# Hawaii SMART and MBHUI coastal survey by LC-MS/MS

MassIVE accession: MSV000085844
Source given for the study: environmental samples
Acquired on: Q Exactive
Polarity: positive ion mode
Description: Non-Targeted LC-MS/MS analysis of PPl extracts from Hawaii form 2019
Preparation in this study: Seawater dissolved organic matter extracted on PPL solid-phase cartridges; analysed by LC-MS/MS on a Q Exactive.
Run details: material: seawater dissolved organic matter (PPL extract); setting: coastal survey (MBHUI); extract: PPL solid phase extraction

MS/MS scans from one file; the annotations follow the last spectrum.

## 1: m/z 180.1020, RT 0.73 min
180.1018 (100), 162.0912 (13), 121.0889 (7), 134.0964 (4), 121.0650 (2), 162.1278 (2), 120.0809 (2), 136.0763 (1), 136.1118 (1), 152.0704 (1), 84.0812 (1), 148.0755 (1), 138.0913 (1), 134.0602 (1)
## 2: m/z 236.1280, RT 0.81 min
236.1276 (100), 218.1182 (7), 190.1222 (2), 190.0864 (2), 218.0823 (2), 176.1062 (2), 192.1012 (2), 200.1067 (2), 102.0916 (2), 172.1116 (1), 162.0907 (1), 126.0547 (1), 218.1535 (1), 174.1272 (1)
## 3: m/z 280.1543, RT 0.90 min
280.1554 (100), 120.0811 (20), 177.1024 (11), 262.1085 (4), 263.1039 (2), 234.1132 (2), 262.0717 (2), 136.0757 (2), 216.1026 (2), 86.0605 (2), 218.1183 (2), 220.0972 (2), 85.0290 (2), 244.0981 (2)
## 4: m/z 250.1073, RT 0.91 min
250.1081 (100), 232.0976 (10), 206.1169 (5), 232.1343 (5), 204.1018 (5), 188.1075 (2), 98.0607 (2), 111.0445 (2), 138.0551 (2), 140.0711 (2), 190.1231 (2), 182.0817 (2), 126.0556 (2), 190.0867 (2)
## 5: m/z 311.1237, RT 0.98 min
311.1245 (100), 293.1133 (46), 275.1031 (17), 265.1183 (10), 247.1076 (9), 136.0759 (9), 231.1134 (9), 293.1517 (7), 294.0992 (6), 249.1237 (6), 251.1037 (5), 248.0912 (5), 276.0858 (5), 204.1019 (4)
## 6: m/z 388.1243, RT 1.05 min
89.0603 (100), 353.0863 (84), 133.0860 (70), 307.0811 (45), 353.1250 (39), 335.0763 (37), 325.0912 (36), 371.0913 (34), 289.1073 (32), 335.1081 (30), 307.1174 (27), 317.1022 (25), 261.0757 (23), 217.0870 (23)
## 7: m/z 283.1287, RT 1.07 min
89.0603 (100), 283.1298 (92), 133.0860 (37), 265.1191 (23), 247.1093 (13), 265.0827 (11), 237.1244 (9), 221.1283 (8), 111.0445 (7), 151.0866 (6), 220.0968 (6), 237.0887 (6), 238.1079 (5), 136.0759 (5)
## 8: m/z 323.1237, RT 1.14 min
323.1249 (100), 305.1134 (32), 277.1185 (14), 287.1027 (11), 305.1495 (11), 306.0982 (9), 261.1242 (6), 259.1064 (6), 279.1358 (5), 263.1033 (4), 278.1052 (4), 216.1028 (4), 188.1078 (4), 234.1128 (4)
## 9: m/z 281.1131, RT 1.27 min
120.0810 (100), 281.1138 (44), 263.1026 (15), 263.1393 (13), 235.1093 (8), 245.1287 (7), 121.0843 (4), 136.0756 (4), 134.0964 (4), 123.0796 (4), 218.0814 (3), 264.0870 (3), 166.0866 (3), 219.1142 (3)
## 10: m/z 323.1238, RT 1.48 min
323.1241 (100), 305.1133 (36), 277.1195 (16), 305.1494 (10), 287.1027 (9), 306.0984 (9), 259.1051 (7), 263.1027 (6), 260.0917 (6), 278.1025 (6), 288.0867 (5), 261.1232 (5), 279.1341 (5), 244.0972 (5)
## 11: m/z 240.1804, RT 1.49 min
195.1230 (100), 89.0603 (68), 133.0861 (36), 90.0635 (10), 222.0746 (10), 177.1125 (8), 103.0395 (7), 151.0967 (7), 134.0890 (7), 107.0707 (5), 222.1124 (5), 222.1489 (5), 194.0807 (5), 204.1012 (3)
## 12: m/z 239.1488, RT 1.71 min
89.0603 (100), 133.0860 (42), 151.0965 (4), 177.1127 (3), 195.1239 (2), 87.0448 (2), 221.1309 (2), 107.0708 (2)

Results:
1 (180.1020): Ion C10H14NO2+, likely [M+H]+ of C10H13NO2; structure open. (p = 0.90).
Assigned peaks: m/z 180.1018 precursor; m/z 162.0912 C10H12NO+; m/z 152.0704 C8H10NO2+; m/z 148.0755 C9H10NO+; m/z 138.0913 C8H12NO+; m/z 136.1118 C9H14N+; m/z 136.0763 C8H10NO+; m/z 134.0964 C9H12N+; m/z 134.0602 C8H8NO+; m/z 121.0889 C8H11N+•; m/z 121.0650 C8H9O+; m/z 120.0809 C8H10N+; m/z 84.0812 C5H10N+
Chance of each structure for C10H13NO2 [M+H]+: fusaric acid, CCCCc1ccc(C(=O)O)nc1: 0.10; 3-(5-ethyl-2-pyridinyl)propanoic acid, CCc1ccc(CCC(=O)O)nc1: 0.04; not listed: 0.86
2 (236.1280): Ion formula C13H18NO3+; adduct and structure open.
Assigned peaks: m/z 236.1276 precursor; m/z 218.1182 C13H16NO2+; m/z 200.1067 C13H14NO+; m/z 190.1222 C12H16NO+; m/z 190.0864 C11H12NO2+; m/z 174.1272 C12H16N+; m/z 172.1116 C12H14N+; m/z 126.0547 C6H8NO2+; m/z 102.0916 C5H12NO+
3 (280.1543): Ion formula C15H22NO4+; adduct and structure open. (p = 0.96).
Assigned peaks: m/z 280.1554 precursor; m/z 234.1132 C13H16NO3+; m/z 220.0972 C12H14NO3+; m/z 218.1183 C13H16NO2+; m/z 216.1026 C13H14NO2+; m/z 136.0757 C8H10NO+; m/z 120.0811 C8H10N+; m/z 86.0605 C4H8NO+; m/z 85.0290 C4H5O2+
4 (250.1073): Ion formula C13H16NO4+; adduct and structure open.
Assigned peaks: m/z 250.1081 precursor; m/z 232.0976 C13H14NO3+; m/z 204.1018 C12H14NO2+; m/z 190.0867 C11H12NO2+; m/z 188.1075 C12H14NO+; m/z 182.0817 C9H12NO3+; m/z 140.0711 C7H10NO2+; m/z 138.0551 C7H8NO2+; m/z 126.0556 C6H8NO2+; m/z 111.0445 C6H7O2+; m/z 98.0607 C5H8NO+
5 (311.1237): Ion C14H19N2O6+, likely [M+H]+ of C14H18N2O6; structure open. (p = 0.87).
Assigned peaks: m/z 311.1245 precursor; m/z 293.1133 C14H17N2O5+; m/z 275.1031 C14H15N2O4+; m/z 265.1183 C13H17N2O4+; m/z 251.1037 C12H15N2O4+; m/z 249.1237 C13H17N2O3+; m/z 247.1076 C13H15N2O3+; m/z 231.1134 C13H15N2O2+; m/z 204.1019 C12H14NO2+; m/z 136.0759 C8H10NO+
6 (388.1243): Ion C16H22NO10+, likely [M+NH4]+ of C16H18O10; structure open. (p = 0.94).
Assigned peaks: m/z 335.0763 C16H15O8+; m/z 307.0811 C15H15O7+; m/z 261.0757 C14H13O5+; m/z 217.0870 C13H13O3+; m/z 133.0860 C6H13O3+; m/z 89.0603 C4H9O2+
7 (283.1287): Ion formula C13H19N2O5+; adduct and structure open.
Assigned peaks: m/z 283.1298 precursor; m/z 265.1191 C13H17N2O4+; m/z 247.1093 C13H15N2O3+; m/z 238.1079 C12H16NO4+; m/z 237.1244 C12H17N2O3+; m/z 221.1283 C12H17N2O2+; m/z 220.0968 C12H14NO3+; m/z 151.0866 C8H11N2O+; m/z 136.0759 C8H10NO+; m/z 133.0860 C6H13O3+; m/z 111.0445 C6H7O2+; m/z 89.0603 C4H9O2+
8 (323.1237): Ion formula C15H19N2O6+; adduct and structure open. (p = 0.99).
Assigned peaks: m/z 323.1249 precursor; m/z 306.0982 C15H16NO6+; m/z 305.1134 C15H17N2O5+; m/z 287.1027 C15H15N2O4+; m/z 277.1185 C14H17N2O4+; m/z 263.1033 C13H15N2O4+; m/z 261.1242 C14H17N2O3+; m/z 259.1064 C11H17NO6+•; m/z 234.1128 C13H16NO3+; m/z 216.1028 C13H14NO2+; m/z 188.1078 C12H14NO+
9 (281.1131): Ion C13H17N2O5+, likely [M+H]+ of C13H16N2O5; structure open.
Assigned peaks: m/z 281.1138 precursor; m/z 263.1026 C13H15N2O4+; m/z 235.1093 C12H15N2O3+; m/z 120.0810 C8H10N+
10 (323.1238): Ion formula C15H19N2O6+; adduct and structure open. (p = 0.99).
Assigned peaks: m/z 323.1241 precursor; m/z 306.0984 C15H16NO6+; m/z 305.1133 C15H17N2O5+; m/z 288.0867 C15H14NO5+; m/z 287.1027 C15H15N2O4+; m/z 279.1341 C14H19N2O4+; m/z 278.1025 C14H16NO5+; m/z 277.1195 C14H17N2O4+; m/z 263.1027 C13H15N2O4+; m/z 261.1232 C14H17N2O3+; m/z 260.0917 C14H14NO4+; m/z 259.1051 C11H17NO6+•; m/z 244.0972 C14H14NO3+
11 (240.1804): Ion C10H26NO5+, likely [M+NH4]+ of C10H22O5; structure open. Class: Organooxygen compounds. (p = 0.92).
Assigned peaks: m/z 195.1230 C8H19O5+; m/z 177.1125 C8H17O4+; m/z 151.0967 C6H15O4+; m/z 107.0707 C4H11O3+; m/z 103.0395 C4H7O3+; m/z 89.0603 C4H9O2+
Chance of each structure for C10H22O5 [M+NH4]+: 3,6,9,12-Tetraoxatetradecan-1-ol, CCOCCOCCOCCOCCO: 0.43; not listed: 0.57
12 (239.1488): Ion formula C10H23O6+; adduct and structure open. Class: Organooxygen compounds. May be an in-source fragment.
Assigned peaks: m/z 133.0860 C6H13O3+; m/z 89.0603 C4H9O2+
